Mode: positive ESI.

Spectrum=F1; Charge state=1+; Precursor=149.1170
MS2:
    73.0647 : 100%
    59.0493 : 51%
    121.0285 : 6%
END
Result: C7H17O3+; most likely C7H16O3 as [M+H]+. No structure assigned. Class: Organooxygen compounds. It comes off at 12.9 min.
Structure candidates for C7H16O3 [M+H]+, most likely first: 1-(1-methoxypropan-2-yloxy)propan-2-ol, COCC(C)OCC(C)O 21%; 2-(2-methoxypropoxy)propan-1-ol, COC(C)COC(C)CO 3%; other 76%
Fragment ions: 73.0647: C4H9O+; 59.0493: C3H7O+

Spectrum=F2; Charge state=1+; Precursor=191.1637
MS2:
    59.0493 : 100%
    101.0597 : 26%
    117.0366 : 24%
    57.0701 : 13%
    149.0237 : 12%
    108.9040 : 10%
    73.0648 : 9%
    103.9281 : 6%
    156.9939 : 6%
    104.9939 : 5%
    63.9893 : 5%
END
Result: C10H23O3+; most likely C10H22O3 as [M+H]+. No structure assigned. Class: Organooxygen compounds. It comes off at 13.1 min.
Structure candidates for C10H22O3 [M+H]+, most likely first: 1-(1-butoxypropan-2-yloxy)propan-2-ol, CCCCOCC(C)OCC(C)O 17%; 3-(3-butoxypropoxy)propan-1-ol, CCCCOCCCOCCCO (in silico) 3%; other 80%
Fragment ions: 101.0597: C5H9O2+; 73.0648: C4H9O+; 59.0493: C3H7O+; 57.0701: C4H9+

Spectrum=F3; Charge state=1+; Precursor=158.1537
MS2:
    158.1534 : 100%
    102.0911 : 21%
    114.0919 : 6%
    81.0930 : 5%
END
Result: C9H20NO+; most likely C9H19NO as [M+H]+. No structure assigned. It comes off at 13.3 min.
Fragment ions: 158.1534: C9H20NO+ precursor; 114.0919: C6H12NO+; 102.0911: C5H12NO+

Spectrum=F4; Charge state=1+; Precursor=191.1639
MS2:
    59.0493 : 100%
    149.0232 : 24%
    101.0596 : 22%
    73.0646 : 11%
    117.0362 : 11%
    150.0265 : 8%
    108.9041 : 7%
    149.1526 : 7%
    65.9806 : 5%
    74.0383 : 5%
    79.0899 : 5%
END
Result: C10H23O3+; most likely C10H22O3 as [M+H]+. No structure assigned. Class: Organooxygen compounds. It comes off at 13.3 min.
Structure candidates for C10H22O3 [M+H]+, most likely first: 1-(1-butoxypropan-2-yloxy)propan-2-ol, CCCCOCC(C)OCC(C)O 17%; 3-(3-butoxypropoxy)propan-1-ol, CCCCOCCCOCCCO (in silico) 3%; other 80%
Fragment ions: 101.0596: C5H9O2+; 73.0646: C4H9O+; 59.0493: C3H7O+

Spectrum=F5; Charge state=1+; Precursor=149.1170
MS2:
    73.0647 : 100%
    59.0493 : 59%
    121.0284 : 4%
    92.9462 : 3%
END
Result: C7H17O3+; most likely C7H16O3 as [M+H]+. No structure assigned. Class: Organooxygen compounds. It comes off at 13.4 min.
Structure candidates for C7H16O3 [M+H]+, most likely first: 1-(1-methoxypropan-2-yloxy)propan-2-ol, COCC(C)OCC(C)O 21%; 2-(2-methoxypropoxy)propan-1-ol, COC(C)COC(C)CO 3%; other 76%
Fragment ions: 73.0647: C4H9O+; 59.0493: C3H7O+

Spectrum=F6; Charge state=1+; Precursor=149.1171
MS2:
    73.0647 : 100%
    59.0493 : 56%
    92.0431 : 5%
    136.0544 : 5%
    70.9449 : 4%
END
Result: Composition C7H17O3+; not identified further. Class: Organooxygen compounds. It comes off at 13.6 min.
Fragment ions: 73.0647: C4H9O+; 59.0493: C3H7O+

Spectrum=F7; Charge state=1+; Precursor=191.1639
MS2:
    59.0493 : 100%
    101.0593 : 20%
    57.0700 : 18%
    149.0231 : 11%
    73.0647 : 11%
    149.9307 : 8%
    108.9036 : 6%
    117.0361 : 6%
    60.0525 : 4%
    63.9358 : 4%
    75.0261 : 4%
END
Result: C10H23O3+; most likely C10H22O3 as [M+H]+. No structure assigned. Class: Organooxygen compounds. It comes off at 13.7 min.
Structure candidates for C10H22O3 [M+H]+, most likely first: 1-(1-butoxypropan-2-yloxy)propan-2-ol, CCCCOCC(C)OCC(C)O 17%; 3-(3-butoxypropoxy)propan-1-ol, CCCCOCCCOCCCO (in silico) 3%; other 80%
Fragment ions: 101.0593: C5H9O2+; 73.0647: C4H9O+; 59.0493: C3H7O+; 57.0700: C4H9+

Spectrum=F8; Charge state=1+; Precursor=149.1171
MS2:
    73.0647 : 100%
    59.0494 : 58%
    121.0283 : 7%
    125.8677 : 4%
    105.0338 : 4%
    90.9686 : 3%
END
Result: C7H17O3+; most likely C7H16O3 as [M+H]+. No structure assigned. Class: Organooxygen compounds. It comes off at 13.8 min.
Structure candidates for C7H16O3 [M+H]+, most likely first: 1-(1-methoxypropan-2-yloxy)propan-2-ol, COCC(C)OCC(C)O 21%; 2-(2-methoxypropoxy)propan-1-ol, COC(C)COC(C)CO 3%; other 76%
Fragment ions: 73.0647: C4H9O+; 59.0494: C3H7O+

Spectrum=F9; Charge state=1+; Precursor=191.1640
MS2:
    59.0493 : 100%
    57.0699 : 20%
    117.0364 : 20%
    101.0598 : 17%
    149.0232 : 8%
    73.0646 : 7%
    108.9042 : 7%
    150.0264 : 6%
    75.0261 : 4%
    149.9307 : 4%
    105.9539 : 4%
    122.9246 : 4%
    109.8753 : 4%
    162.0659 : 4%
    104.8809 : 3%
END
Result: C10H23O3+; most likely C10H22O3 as [M+H]+. No structure assigned. Class: Organooxygen compounds. It comes off at 13.8 min.
Structure candidates for C10H22O3 [M+H]+, most likely first: 1-(1-butoxypropan-2-yloxy)propan-2-ol, CCCCOCC(C)OCC(C)O 17%; 3-(3-butoxypropoxy)propan-1-ol, CCCCOCCCOCCCO (in silico) 3%; other 80%
Fragment ions: 101.0598: C5H9O2+; 73.0646: C4H9O+; 59.0493: C3H7O+; 57.0699: C4H9+

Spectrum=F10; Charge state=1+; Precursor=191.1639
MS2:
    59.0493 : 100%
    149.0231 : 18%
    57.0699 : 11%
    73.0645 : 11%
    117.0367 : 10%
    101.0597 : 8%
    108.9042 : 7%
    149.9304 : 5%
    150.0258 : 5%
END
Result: C10H23O3+; most likely C10H22O3 as [M+H]+. No structure assigned. Class: Organooxygen compounds. It comes off at 14.0 min.
Structure candidates for C10H22O3 [M+H]+, most likely first: 1-(1-butoxypropan-2-yloxy)propan-2-ol, CCCCOCC(C)OCC(C)O 17%; 3-(3-butoxypropoxy)propan-1-ol, CCCCOCCCOCCCO (in silico) 3%; other 80%
Fragment ions: 101.0597: C5H9O2+; 73.0645: C4H9O+; 59.0493: C3H7O+; 57.0699: C4H9+

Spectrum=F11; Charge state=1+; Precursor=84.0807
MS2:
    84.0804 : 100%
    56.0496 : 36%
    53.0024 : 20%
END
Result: Composition C5H10N+; not identified further. It comes off at 14.3 min.
Structure candidates for C5H11NO [M+H-H2O]+, most likely first: Isovaleramide, CC(C)CC(N)=O 20%; N-Butylformamide, CCCCNC=O 5%; other 75%
Fragment ions: 84.0804: C5H10N+ precursor; 56.0496: C3H6N+

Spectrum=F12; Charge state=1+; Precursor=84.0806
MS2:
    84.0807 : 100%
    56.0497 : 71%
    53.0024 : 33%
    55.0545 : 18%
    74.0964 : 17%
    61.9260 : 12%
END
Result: C5H10N+; most likely C5H9N as [M+H]+. No structure assigned. It comes off at 14.5 min.
Structure candidates for C5H9N [M+H]+, most likely first: Pentanenitrile, CCCCC#N 30%; 2-methyl-1-azabicyclo[1.1.1]pentane, CC1C2CN1C2 9%; 1,2,3,6-Tetrahydropyridine, C1=CCNCC1 6%; other 55%
Fragment ions: 84.0807: C5H10N+ precursor; 56.0497: C3H6N+; 55.0545: C4H7+

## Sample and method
Organisms in the study include: Aspergillaceae sp., Meruliaceae sp.
Instrument: Q Exactive Plus
Preparation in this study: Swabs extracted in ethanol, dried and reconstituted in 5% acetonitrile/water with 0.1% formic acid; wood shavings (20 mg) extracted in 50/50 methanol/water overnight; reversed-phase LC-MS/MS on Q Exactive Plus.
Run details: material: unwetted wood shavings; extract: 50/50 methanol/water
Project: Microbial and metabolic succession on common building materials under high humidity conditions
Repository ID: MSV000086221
